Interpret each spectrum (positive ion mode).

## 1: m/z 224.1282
1. 54.9523 (rel. int. 2)
2. 72.9381 (rel. int. 3)
3. 102.9483 (rel. int. 4)
4. 103.0545 (rel. int. 5) (C8H7+ (loss of C4H11NO3))
5. 105.0704 (rel. int. 17) (C8H9+ (loss of C4H9NO3))
6. 105.9774 (rel. int. 3)
7. 113.9641 (rel. int. 26)
8. 114.9484 (rel. int. 4)
9. 118.0651 (rel. int. 5) (C8H8N+ (loss of C4H10O3))
10. 120.0810 (rel. int. 14) (C8H10N+ (loss of C4H8O3))
11. 128.0620 (rel. int. 2)
12. 131.9744 (rel. int. 20)
13. 132.9589 (rel. int. 9)
14. 141.9586 (rel. int. 10)
15. 155.9748 (rel. int. 43)
16. 156.9826 (rel. int. 11)
17. 159.9692 (rel. int. 34)
18. 160.1122 (rel. int. 94) (C11H14N+ (loss of CH2O2 + H2O))
19. 174.9932 (rel. int. 7)
20. 177.9564 (rel. int. 30)
21. 178.1227 (rel. int. 100) (C11H16NO+ (loss of CH2O2))
22. 200.9724 (rel. int. 30)
23. 206.1178 (rel. int. 10) (C12H16NO2+ (loss of H2O))
24. 224.1282 (rel. int. 44) (precursor)
-> Ion formula C12H18NO3+; adduct and structure open. Class: Carboxylic acids and derivatives. (p = 1.00). tR 0.7 min.

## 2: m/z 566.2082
1. 78.9510 (rel. int. 2)
2. 86.0971 (rel. int. 100)
3. 119.0492 (rel. int. 3)
4. 123.0441 (rel. int. 7) (C7H7O2+)
5. 132.1020 (rel. int. 82)
6. 133.8389 (rel. int. 3)
7. 136.0758 (rel. int. 29)
8. 147.0438 (rel. int. 5) (C9H7O2+)
9. 165.0548 (rel. int. 33) (C9H9O3+)
10. 182.0813 (rel. int. 45) (C9H12NO3+)
-> The ion is best explained as C23H36NO15+. tR 0.4 min.

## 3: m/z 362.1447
1. 69.0343 (rel. int. 3)
2. 85.0292 (rel. int. 17) (C4H5O2+)
3. 91.0399 (rel. int. 3)
4. 97.0287 (rel. int. 3)
5. 100.1126 (rel. int. 100)
6. 119.0499 (rel. int. 4)
7. 126.1278 (rel. int. 7)
8. 127.0390 (rel. int. 6) (C6H7O3+)
9. 137.0597 (rel. int. 25) (C8H9O2+)
10. 145.0492 (rel. int. 5) (C6H9O4+)
11. 147.0442 (rel. int. 43) (C9H7O2+)
12. 180.0873 (rel. int. 3)
13. 183.0657 (rel. int. 9) (C9H11O4+ (loss of C6H13NO5))
14. 216.2436 (rel. int. 4)
15. 317.2239 (rel. int. 3)
-> Ion formula C15H24NO9+; adduct and structure open. (p = 0.99). tR 0.7 min.

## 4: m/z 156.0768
1. 83.0610 (rel. int. 5) (C4H7N2+ (*Cc1cnc[nH]1))
2. 93.0453 (rel. int. 3) (C5H5N2+ (loss of CH5NO2))
3. 95.0609 (rel. int. 7) (C5H7N2+ (loss of CH3NO2))
4. 110.0716 (rel. int. 100) (C5H8N3+ histidine immonium)
5. 156.0767 (rel. int. 17) (precursor)
-> C6H9N3O2, seen as [M+H]+. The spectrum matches histidine, NC(Cc1cnc[nH]1)C(=O)O (MSI level 2). Belongs to Carboxylic acids and derivatives. tR 0.2 min.

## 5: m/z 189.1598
1. 60.0565 (rel. int. 9)
2. 60.0817 (rel. int. 38) (C3H10N+ (loss of C6H11NO2))
3. 70.0659 (rel. int. 32) (C4H8N+ (loss of C5H13NO2))
4. 74.0720 (rel. int. 9)
5. 84.0815 (rel. int. 100) (C5H10N+ (loss of C4H11NO2))
6. 112.0869 (rel. int. 2)
7. 116.0707 (rel. int. 10) (C5H10NO2+ (loss of C4H11N))
8. 130.0864 (rel. int. 84) (C6H12NO2+ (loss of C3H9N))
9. 144.1131 (rel. int. 6)
10. 144.1383 (rel. int. 3)
11. 172.1083 (rel. int. 5)
12. 189.1598 (rel. int. 51) (precursor)
-> Ion formula C9H21N2O2+; adduct and structure open. Class: Carboxylic acids and derivatives. (p = 1.00). tR 0.2 min.

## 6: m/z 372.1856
1. 55.0185 (rel. int. 5) (C3H3O+)
2. 57.0343 (rel. int. 13) (C3H5O+)
3. 61.0292 (rel. int. 14) (C2H5O2+)
4. 69.0341 (rel. int. 22) (C4H5O+)
5. 71.0135 (rel. int. 4)
6. 73.0290 (rel. int. 85) (C3H5O2+)
7. 81.0340 (rel. int. 4) (C5H5O+)
8. 85.0289 (rel. int. 100) (C4H5O2+)
9. 87.0445 (rel. int. 5) (C4H7O2+)
10. 91.0393 (rel. int. 7) (C3H7O3+)
11. 97.0287 (rel. int. 50) (C5H5O2+)
12. 99.0444 (rel. int. 4) (C5H7O2+)
13. 103.0394 (rel. int. 5) (C4H7O3+)
14. 109.0285 (rel. int. 8) (C6H5O2+)
15. 115.0390 (rel. int. 32) (C5H7O3+)
16. 127.0388 (rel. int. 38) (C6H7O3+)
17. 133.0493 (rel. int. 39) (C5H9O4+)
18. 145.0493 (rel. int. 57) (C6H9O4+)
19. 163.0596 (rel. int. 24) (C6H11O5+)
20. 210.0498 (rel. int. 2)
21. 223.0590 (rel. int. 5)
22. 223.1167 (rel. int. 15)
23. 241.0701 (rel. int. 6) (C11H13O6+ (loss of C3H17NO4))
24. 259.0802 (rel. int. 16)
25. 277.0901 (rel. int. 4)
26. 295.1018 (rel. int. 16) (C11H19O9+ (loss of C3H11NO))
27. 372.1861 (rel. int. 4) (precursor)
-> Ion C14H30NO10+, likely [M+NH4]+ of C14H26O10; structure open. Class: Organooxygen compounds. (p = 0.91). tR 0.6 min.
Possible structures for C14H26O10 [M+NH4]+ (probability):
  CCCOC1OC(COC2OCC(O)C(O)C2O)C(O)C(O)C1O (16%)
  CC(C)OC1OC(COC2OCC(O)C(O)C2O)C(O)C(O)C1O (4%)
  CC(C)OC1OC(COC2OCC(O)(CO)C2O)C(O)C(O)C1O (3%)
  not listed (77%)

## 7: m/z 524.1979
1. 91.0548 (rel. int. 2)
2. 119.0495 (rel. int. 10) (C8H7O+)
3. 123.0442 (rel. int. 21) (C7H7O2+)
4. 136.0757 (rel. int. 75)
5. 147.0442 (rel. int. 12) (C9H7O2+)
6. 165.0547 (rel. int. 67) (C9H9O3+)
7. 182.0812 (rel. int. 100) (C9H12NO3+)
-> The ion is best explained as C21H34NO14+. tR 0.3 min.

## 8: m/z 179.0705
1. 57.0343 (rel. int. 6) (C3H5O+ (loss of C7H6O2))
2. 61.9283 (rel. int. 4)
3. 73.0292 (rel. int. 5) (C3H5O2+ (loss of C7H6O))
4. 78.9323 (rel. int. 4)
5. 91.0546 (rel. int. 6) (C7H7+ (loss of C3H4O3))
6. 93.0556 (rel. int. 4)
7. 119.0495 (rel. int. 22) (C8H7O+ (loss of C2H4O2))
8. 128.9515 (rel. int. 4)
9. 137.0599 (rel. int. 100) (C8H9O2+ (loss of C2H2O))
10. 138.0553 (rel. int. 4)
11. 147.0443 (rel. int. 13) (C9H7O2+ (loss of CH4O))
12. 155.9747 (rel. int. 6)
-> Ion formula C10H11O3+; adduct and structure open. (p = 1.00). tR 0.6 min.

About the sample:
MS platform: Orbitrap
Run type: pooled QC
Keywords: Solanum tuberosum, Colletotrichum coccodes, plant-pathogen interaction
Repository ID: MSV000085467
